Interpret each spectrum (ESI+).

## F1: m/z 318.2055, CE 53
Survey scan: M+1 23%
Major, > 30 %: [184.1123 [C13H14N+] 198.1287 [C14H16N+] 300.1969 [C19H26NO2+]]
Moderate, 10–30 %: [80.8734 318.2080 [C19H28NO3+ (precursor)]]
ID: Ion formula C19H28NO3+; adduct and structure open. Confidence 0.96. It comes off at 1.3 min.

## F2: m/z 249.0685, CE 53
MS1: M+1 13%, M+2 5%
Major, > 30 %: [103.0547 [C8H7+] 120.0808 [C8H10N+] 147.0922 [C9H11N2+] 249.0699 [C12H13N2O2S+ (precursor)]]
Moderate, 10–30 %: [79.0545 [C6H7+] 91.0544 [C7H7+] 95.0494 [C6H7O+] 104.0498 [C7H6N+] 105.0702 [C8H9+] 117.0574 [C8H7N+•] 132.0686 [C8H8N2+•] 132.0806 [C9H10N+] 192.0118 [C9H6NO2S+]]
Minor, ≤ 10 %: [53.0391 [C4H5+] 56.0340 65.0389 [C5H5+] 74.9904 [C2H3OS+] 92.0495 [C6H6N+] 93.0706 [C7H9+] 118.0647 [C8H8N+] 120.0452 [C7H6NO+] 130.0654 [C9H8N+] 131.8382 136.0231 155.1251 164.0171 [C8H6NOS+] 224.1167]
ID: C12H13N2O2S+; most likely C12H12N2O2S as [M+H]+. No structure assigned. Confidence 0.99. It comes off at 1.6 min.

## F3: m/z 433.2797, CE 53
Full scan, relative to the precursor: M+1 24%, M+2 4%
Major, > 30 %: [137.0463 [C5H5N4O+]]
Moderate, 10–30 %: [55.0547 [C4H7+] 94.0403 [C4H4N3+] 110.0352 [C4H4N3O+] 119.0357 [C5H3N4+] 433.2823 [C23H37N4O4+ (precursor)]]
Minor, ≤ 10 %: [55.0295 67.0295 67.0545 [C5H7+] 79.0545 82.0402 [C3H4N3+] 91.0545 [C7H7+] 415.2696]
ID: Formula only (level 4): C23H36N4O4, [M+H]+. It comes off at 1.5 min.

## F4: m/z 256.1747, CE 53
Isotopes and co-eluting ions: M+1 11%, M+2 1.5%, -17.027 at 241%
Major, > 30 %: [60.0813 89.0600 [C4H9O2+] 91.9511 170.1348 213.0982 239.1499 [C10H23O6+]]
ID: Ion formula C10H26NO6+; adduct and structure open. This ion alone may not settle the call. Confidence 0.98. It comes off at 1.1 min.

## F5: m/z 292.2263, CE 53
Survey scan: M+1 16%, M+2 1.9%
Major, > 30 %: [107.0732 [C7H9N+•] 120.0811 [C8H10N+] 274.2175 [C18H28NO+] 292.2277 [C18H30NO2+ (precursor)]]
Moderate, 10–30 %: [106.0656 [C7H8N+] 119.0735 [C8H9N+•] 134.0969 [C9H12N+] 146.0969 [C10H12N+] 246.2217 [C17H28N+]]
Minor, ≤ 10 %: [59.9647 91.9529 121.0881 132.0815 [C9H10N+] 133.0893 176.1440 [C12H18N+]]
ID: Ion C18H30NO2+; neutral C18H29NO2, RDBE 5; structure open. It comes off at 1.3 min.

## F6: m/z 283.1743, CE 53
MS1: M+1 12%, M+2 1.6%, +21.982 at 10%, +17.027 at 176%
Major, > 30 %: [89.0599 [C4H9O2+ (*CCOCCO)] 133.0862 [C6H13O3+ (*CCOCCOCCO)] 283.1757 [C12H27O7+ (precursor)]]
Moderate, 10–30 %: [177.1127 [C8H17O4+ (*CCOCCOCCOCCO)]]
Minor, ≤ 10 %: [91.9484 115.0546 127.0124 130.0867 141.0703 142.0778 195.1232 [C8H19O5+ (*OCCOCCOCCOCCO)] 239.1498 [C10H23O6+]]
ID: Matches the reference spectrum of Hexaethylene glycol. Formula C12H26O7, ion [M+H]+, structure OCCOCCOCCOCCOCCOCCO. Belongs to Organic oxygen compounds / Organooxygen compounds. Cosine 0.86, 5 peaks. It comes off at 1.1 min.

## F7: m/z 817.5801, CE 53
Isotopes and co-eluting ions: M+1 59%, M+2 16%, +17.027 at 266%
Major, > 30 %: [67.0546 [C5H7+] 79.0545 [C6H7+] 81.0703 [C6H9+] 91.0546 [C7H7+] 93.0704 [C7H9+] 105.0703 [C8H9+] 117.0702 [C9H9+] 119.0858 [C9H11+] 129.0703 [C10H9+] 817.5893 [C48H81O10+ (precursor)]]
Moderate, 10–30 %: [95.0495 [C6H7O+] 95.0857 [C7H11+] 107.0857 [C8H11+] 115.0547 [C9H7+] 116.0623 [C9H8+•] 128.0625 [C10H8+•] 131.0861 [C10H11+] 133.1020 [C10H13+] 141.0708 [C11H9+] 142.0784 [C11H10+•] 143.0862 [C11H11+] 145.1018 [C11H13+] 157.1018 [C12H13+] 199.1497 [C15H19+] 213.1658 355.2646 [C24H35O2+] 373.2739 [C24H37O3+] 405.8324]
ID: Ion formula C48H81O10+; adduct and structure open. Confidence 0.95. It comes off at 1.6 min.
Possible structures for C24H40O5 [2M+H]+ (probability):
  cholic acid, CC(CCC(=O)O)C1CCC2C3C(O)CC4CC(O)CCC4(C)C3CC(O)C12C (0.17)
  1,3,12-Trihydroxycholan-24-oic acid, CC(CCC(=O)O)C1CCC2C3CCC4CC(O)CC(O)C4(C)C3CC(O)C12C (0.11)
  6a,12a-Dihydroxylithocholic acid, CC(CCC(=O)O)C1CCC2C3CC(O)C4CC(O)CCC4(C)C3CC(O)C12C (0.08)
  Cygnocholic acid, CC(CCC(=O)O)C1CC(O)C2C3C(O)CC4CC(O)CCC4(C)C3CCC12C (0.07)
  1beta,3alpha,7alpha-Trihydroxy-5beta-cholan-24-oic Acid, CC(CCC(=O)O)C1CCC2C3C(O)CC4CC(O)CC(O)C4(C)C3CCC12C (0.07)
  not listed (0.50)

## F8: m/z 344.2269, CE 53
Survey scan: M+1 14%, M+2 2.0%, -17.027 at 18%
Major, > 30 %: [89.0599 [C4H9O2+] 327.2024 [C14H31O8+]]
Moderate, 10–30 %: [133.0863 [C6H13O3+]]
Minor, ≤ 10 %: [177.1121 192.2188 221.1388 327.2435 344.2286 [C14H34NO8+ (precursor)]]
ID: heptaethylene glycol, OCCOCCOCCOCCOCCOCCOCCO or a close isomer (C14H30O8, [M+NH4]+). Class: Organooxygen compounds. Confidence 0.94. It comes off at 1.1 min.
Possible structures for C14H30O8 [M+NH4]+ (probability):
  heptaethylene glycol, OCCOCCOCCOCCOCCOCCOCCO (0.46)
  not listed (0.54)

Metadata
Source: Rattus norvegicus
Instrument: Thermo Q Exactive Orbitrap
Sample metadata: time: 3 weeks treatment; health: control (group housed); treatment: vehicle (saline); material: serum; group: Control
Study: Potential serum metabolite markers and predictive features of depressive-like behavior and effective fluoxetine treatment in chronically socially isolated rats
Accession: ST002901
